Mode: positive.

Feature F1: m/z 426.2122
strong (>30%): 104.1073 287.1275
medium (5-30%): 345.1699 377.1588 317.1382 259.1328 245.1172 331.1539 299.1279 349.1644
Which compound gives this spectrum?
Ion formula C21H32NO8+; adduct and structure open. RT = 9.1 min

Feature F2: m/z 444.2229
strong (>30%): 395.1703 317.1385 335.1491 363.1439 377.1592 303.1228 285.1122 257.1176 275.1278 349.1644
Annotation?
Likely formula C21H30O9 ([M+NH4]+, ion C21H34NO9+). RT = 8.5 min

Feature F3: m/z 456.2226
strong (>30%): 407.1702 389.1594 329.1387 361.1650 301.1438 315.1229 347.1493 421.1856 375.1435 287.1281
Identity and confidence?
Likely formula C22H30O9 ([M+NH4]+, ion C22H34NO9+). RT = 7.9 min

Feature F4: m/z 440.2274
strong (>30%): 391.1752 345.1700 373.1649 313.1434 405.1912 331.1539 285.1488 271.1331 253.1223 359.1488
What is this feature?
Likely formula C22H30O8 ([M+NH4]+, ion C22H34NO8+). RT = 8.7 min

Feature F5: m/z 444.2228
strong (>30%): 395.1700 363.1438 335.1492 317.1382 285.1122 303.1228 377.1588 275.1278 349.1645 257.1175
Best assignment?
Likely formula C21H30O9 ([M+NH4]+, ion C21H34NO9+). RT = 8.8 min

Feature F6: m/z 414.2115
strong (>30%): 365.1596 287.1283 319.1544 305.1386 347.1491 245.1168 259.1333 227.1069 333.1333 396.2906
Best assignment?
Assigned ions: 365.1596 C19H25O7+, 287.1283 C17H19O4+. Likely formula C20H28O8 ([M+NH4]+, ion C20H32NO8+). RT = 8.6 min

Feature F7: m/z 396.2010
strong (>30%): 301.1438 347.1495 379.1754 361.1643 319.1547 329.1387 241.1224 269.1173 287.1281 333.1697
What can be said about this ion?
Likely formula C20H26O7 ([M+NH4]+, ion C20H30NO7+). RT = 7.9 min

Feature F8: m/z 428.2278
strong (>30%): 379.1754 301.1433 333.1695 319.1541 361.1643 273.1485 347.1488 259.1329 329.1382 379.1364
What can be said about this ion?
Peaks explained: 379.1754 C20H27O7+, 347.1488 C19H23O6+, 333.1695 C19H25O5+, 329.1382 C19H21O5+, 319.1541 C18H23O5+, 301.1433 C18H21O4+. Likely formula C21H30O8 ([M+NH4]+, ion C21H34NO8+). RT = 8.7 min

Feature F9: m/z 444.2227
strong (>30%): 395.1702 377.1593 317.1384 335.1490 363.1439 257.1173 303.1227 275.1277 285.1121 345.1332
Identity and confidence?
Likely formula C21H30O9 ([M+NH4]+, ion C21H34NO9+). RT = 8.4 min

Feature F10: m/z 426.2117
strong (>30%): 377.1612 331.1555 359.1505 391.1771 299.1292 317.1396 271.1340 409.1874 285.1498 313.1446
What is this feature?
Fragments: 377.1612 C20H25O7+, 331.1555 C19H23O5+. Likely formula C21H28O8 ([M+NH4]+, ion C21H32NO8+). RT = 7.8 min

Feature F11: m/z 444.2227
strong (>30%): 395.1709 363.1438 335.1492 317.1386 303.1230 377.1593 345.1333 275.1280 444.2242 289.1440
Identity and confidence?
Likely formula C21H30O9 ([M+NH4]+, ion C21H34NO9+). RT = 8.7 min

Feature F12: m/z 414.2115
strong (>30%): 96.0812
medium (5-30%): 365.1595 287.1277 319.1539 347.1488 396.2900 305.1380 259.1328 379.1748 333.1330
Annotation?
Ion formula C20H32NO8+; adduct and structure open. RT = 8.0 min

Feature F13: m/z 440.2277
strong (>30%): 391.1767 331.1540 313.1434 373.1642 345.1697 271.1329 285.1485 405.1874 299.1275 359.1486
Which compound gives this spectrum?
Main product ions: 391.1767 C21H27O7+, 345.1697 C20H25O5+, 331.1540 C19H23O5+, 313.1434 C19H21O4+. Likely formula C22H30O8 ([M+NH4]+, ion C22H34NO8+). RT = 9.0 min

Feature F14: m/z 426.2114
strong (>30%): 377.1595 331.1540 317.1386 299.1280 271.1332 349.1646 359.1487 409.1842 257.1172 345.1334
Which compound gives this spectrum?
Likely formula C21H28O8 ([M+NH4]+, ion C21H32NO8+). RT = 8.6 min

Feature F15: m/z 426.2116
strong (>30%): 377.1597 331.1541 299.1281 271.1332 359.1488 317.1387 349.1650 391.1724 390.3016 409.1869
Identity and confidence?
Ion formula C21H32NO8+; adduct and structure open. RT = 8.3 min

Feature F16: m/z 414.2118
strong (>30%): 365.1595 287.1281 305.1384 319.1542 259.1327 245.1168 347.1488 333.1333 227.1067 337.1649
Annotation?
Likely formula C20H28O8 ([M+NH4]+, ion C20H32NO8+). RT = 8.7 min

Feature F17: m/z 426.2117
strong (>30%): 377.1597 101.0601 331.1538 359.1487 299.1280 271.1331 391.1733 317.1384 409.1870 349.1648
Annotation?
Peaks explained: 377.1597 C20H25O7+, 299.1280 C18H19O4+, 101.0601 C5H9O2+. Likely formula C21H28O8 ([M+NH4]+, ion C21H32NO8+). RT = 8.0 min

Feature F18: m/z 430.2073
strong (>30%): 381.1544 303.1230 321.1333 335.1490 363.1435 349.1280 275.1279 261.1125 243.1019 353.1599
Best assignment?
Likely formula C20H28O9 ([M+NH4]+, ion C20H32NO9+). RT = 7.9 min

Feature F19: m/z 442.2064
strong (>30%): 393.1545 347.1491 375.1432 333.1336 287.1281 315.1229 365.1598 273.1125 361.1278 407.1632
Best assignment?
Peaks explained: 393.1545 C20H25O8+, 347.1491 C19H23O6+, 333.1336 C18H21O6+, 315.1229 C18H19O5+. Likely formula C21H28O9 ([M+NH4]+, ion C21H32NO9+). RT = 7.9 min

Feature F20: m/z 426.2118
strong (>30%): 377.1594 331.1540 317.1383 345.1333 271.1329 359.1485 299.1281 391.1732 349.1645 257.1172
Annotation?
Fragment formulas: 377.1594 C20H25O7+, 349.1645 C19H25O6+, 345.1333 C19H21O6+, 331.1540 C19H23O5+, 317.1383 C18H21O5+, 299.1281 C18H19O4+. Likely formula C21H28O8 ([M+NH4]+, ion C21H32NO8+). RT = 8.4 min

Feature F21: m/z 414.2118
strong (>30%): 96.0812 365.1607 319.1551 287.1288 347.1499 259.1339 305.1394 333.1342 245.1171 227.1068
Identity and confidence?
Main product ions: 365.1607 C19H25O7+, 319.1551 C18H23O5+. Ion formula C20H32NO8+; adduct and structure open. RT = 8.4 min

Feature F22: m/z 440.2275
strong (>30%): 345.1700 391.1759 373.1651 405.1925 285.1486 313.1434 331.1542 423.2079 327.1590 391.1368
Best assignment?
Likely formula C22H30O8 ([M+NH4]+, ion C22H34NO8+). RT = 8.2 min

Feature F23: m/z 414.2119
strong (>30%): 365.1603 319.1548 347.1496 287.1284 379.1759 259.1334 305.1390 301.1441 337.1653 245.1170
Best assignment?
Likely formula C20H28O8 ([M+NH4]+, ion C20H32NO8+). RT = 7.8 min

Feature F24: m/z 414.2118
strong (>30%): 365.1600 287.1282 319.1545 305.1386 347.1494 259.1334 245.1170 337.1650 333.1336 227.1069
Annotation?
Fragments: 365.1600 C19H25O7+, 287.1282 C17H19O4+. Likely formula C20H28O8 ([M+NH4]+, ion C20H32NO8+). RT = 8.5 min

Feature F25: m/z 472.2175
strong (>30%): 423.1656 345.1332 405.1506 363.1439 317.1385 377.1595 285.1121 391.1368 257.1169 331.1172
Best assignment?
Fragments: 423.1656 C21H27O9+, 363.1439 C19H23O7+, 345.1332 C19H21O6+. Likely formula C22H30O10 ([M+NH4]+, ion C22H34NO10+). RT = 7.8 min

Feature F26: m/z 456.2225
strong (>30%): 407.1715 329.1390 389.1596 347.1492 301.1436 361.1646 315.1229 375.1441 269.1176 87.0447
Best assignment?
Main product ions: 407.1715 C21H27O8+, 329.1390 C19H21O5+. Ion formula C22H34NO9+; adduct and structure open. RT = 8.4 min

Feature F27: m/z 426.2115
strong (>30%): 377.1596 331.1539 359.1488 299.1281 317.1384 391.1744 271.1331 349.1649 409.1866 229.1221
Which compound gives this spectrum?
Likely formula C21H28O8 ([M+NH4]+, ion C21H32NO8+). RT = 8.1 min

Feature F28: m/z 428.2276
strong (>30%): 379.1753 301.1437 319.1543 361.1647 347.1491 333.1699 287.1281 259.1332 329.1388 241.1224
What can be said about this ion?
Assigned ions: 379.1753 C20H27O7+, 301.1437 C18H21O4+. Likely formula C21H30O8 ([M+NH4]+, ion C21H34NO8+). RT = 9.0 min

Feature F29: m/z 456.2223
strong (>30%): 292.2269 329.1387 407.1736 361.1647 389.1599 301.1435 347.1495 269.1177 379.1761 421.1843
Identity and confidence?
Ion formula C22H34NO9+; adduct and structure open. RT = 8.0 min

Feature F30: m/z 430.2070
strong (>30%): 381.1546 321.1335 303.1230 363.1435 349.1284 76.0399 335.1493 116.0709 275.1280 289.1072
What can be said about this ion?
Ion formula C20H32NO9+; adduct and structure open. RT = 7.8 min

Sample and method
Source given for the study: environmental samples
Mass spectrometer: Q Exactive
Preparation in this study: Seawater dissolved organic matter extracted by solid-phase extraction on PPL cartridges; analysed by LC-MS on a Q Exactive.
Material: seawater dissolved organic matter
Extract: solid-phase extraction, PPL cartridge
Setting: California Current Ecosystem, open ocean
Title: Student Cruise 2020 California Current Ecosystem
Tags: DOM, Ocean, CCE
